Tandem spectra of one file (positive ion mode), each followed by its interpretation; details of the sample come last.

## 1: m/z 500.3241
{"mzs": [81.070,93.070,95.086,99.044,107.086,109.101,111.080,123.080,125.096,133.101,145.101,149.096,151.112,153.091,165.091,167.107,183.102,195.101,213.112,259.169,277.179,295.190], "intensities": [16,17,22,18,21,17,17,15,36,25,14,25,32,31,22,60,66,100,21,17,44,69], "annotation": ["C6H9+","C7H9+","C7H11+","C5H7O2+","C8H11+","C8H13+","C7H11O+","","","","C11H13+","","C10H15O+","C9H13O2+","C10H13O2+","C10H15O2+","C10H15O3+","C11H15O3+","C11H17O4+","C17H23O2+","C17H25O3+","C17H27O4+"]}
Likely formula C26H42O8 ([M+NH4]+, ion C26H46NO8+). Confidence 0.95. Elutes at 3.6 min.

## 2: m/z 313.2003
{"mzs": [55.055,67.055,69.070,71.086,81.070,83.086,93.070,95.086,97.101,99.080,107.086,109.101,119.086,121.101,123.080,125.096,133.101,135.117,137.096,189.112,277.180,277.216], "intensities": [24,28,20,25,50,31,33,48,63,30,44,34,20,30,28,100,21,22,24,60,26,37], "annotation": ["C4H7+","C5H7+","C5H9+","C5H11+","C6H9+","C6H11+","C7H9+","C7H11+","C7H13+","C6H11O+","C8H11+","C8H13+","C9H11+","","","","","C10H15+","C9H13O+","C9H17O4+","C17H25O3+ (loss of 2 H2O)",""]}
Best ion formula, uncertain: C17H29O5+. Confidence 0.88. Elutes at 3.4 min.

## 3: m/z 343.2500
{"mzs": [55.055,57.070,67.055,81.070,83.086,93.070,95.086,97.101,107.086,109.065,109.101,119.085,125.096,127.112,133.101,137.096,151.075,155.107,163.075,189.112,209.117,325.201], "intensities": [19,36,32,22,17,22,69,38,22,15,100,15,52,25,16,29,49,47,23,38,18,24], "annotation": ["C4H7+","C4H9+","C5H7+","C6H9+","C6H11+","C7H9+","C7H11+","C7H13+","C8H11+","C7H9O+","C8H13+","C9H11+","","C8H15O+","","C9H13O+","C9H11O2+","C9H15O2+","C10H11O2+","C9H17O4+","",""]}
Ion formula C19H35O5+; adduct and structure open. Confidence 1.00. Elutes at 3.8 min.

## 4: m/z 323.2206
{"mzs": [69.070,71.086,81.070,93.070,95.086,99.044,99.080,107.086,109.065,109.101,121.101,123.080,125.096,135.080,139.075,153.091,165.091,205.159,207.138,287.164,305.211,323.220], "intensities": [53,100,86,98,93,67,91,84,60,68,59,67,89,53,54,54,61,98,80,65,77,56], "annotation": ["C5H9+","C5H11+","C6H9+","C7H9+","C7H11+","C5H7O2+","C6H11O+","C8H11+","C7H9O+","C8H13+","","","","","C8H11O2+","C9H13O2+","C10H13O2+","C14H21O+","C13H19O2+","","C19H29O3+ (loss of H2O)","C19H31O4+ (precursor)"]}
Ion formula C19H31O4+; adduct and structure open. Confidence 1.00. Elutes at 3.6 min.

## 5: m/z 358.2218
{"mzs": [59.050,71.086,81.070,93.070,95.086,97.101,99.044,99.080,105.034,107.086,109.065,109.101,113.096,121.101,123.080,125.096,147.044,149.060,163.075,165.091,179.070,189.112], "intensities": [60,39,68,52,91,57,57,51,41,67,42,55,42,40,69,100,44,44,47,47,41,39], "annotation": ["C3H7O+","C5H11+","C6H9+","C7H9+","C7H11+","C7H13+","C5H7O2+","C6H11O+","C7H5O+","C8H11+","C7H9O+","C8H13+","C7H13O+","","","","C9H7O2+","C9H9O2+","C10H11O2+","C10H13O2+","C10H11O3+","C9H17O4+"]}
Ion formula C18H32NO6+; adduct and structure open. This ion alone may not settle the call. Confidence 0.91. Elutes at 3.6 min.

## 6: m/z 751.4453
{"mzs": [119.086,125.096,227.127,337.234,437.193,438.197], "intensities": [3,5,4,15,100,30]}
Not annotated. Elutes at 3.7 min.

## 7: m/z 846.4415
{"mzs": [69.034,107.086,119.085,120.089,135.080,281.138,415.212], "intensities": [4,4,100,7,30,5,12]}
No confident match or formula. Elutes at 3.7 min.

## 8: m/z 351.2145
{"mzs": [71.086,81.070,93.070,95.086,97.101,99.044,99.080,107.086,109.065,109.101,119.086,121.101,123.081,125.096,133.101,135.080,137.096,193.122,291.193,315.222,333.205,351.215], "intensities": [14,8,9,11,6,8,16,9,7,7,6,6,7,12,6,5,5,6,8,6,8,100], "annotation": ["","C6H9+","C7H9+","C7H11+","C7H13+","","","C8H11+","C7H9O+","C8H13+","C9H11+","","","","","","C9H13O+","C12H17O2+","","","C20H29O4+ (loss of H2O)","C20H31O5+ (precursor)"]}
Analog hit: FA 18:3;O2 | [M+H-H2O]+ | delta +58.0055 | +C2H2O2. That gives C20H31O5+. The link is tentative. Elutes at 3.6 min.

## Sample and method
Sample origin: Homo sapiens
Acquired on: Q Exactive
Sample: extract: ethanol-water (9:1); material: arm skin swab; time: day 4; method: C18 reverse phase, positive ESI, Q Exactive
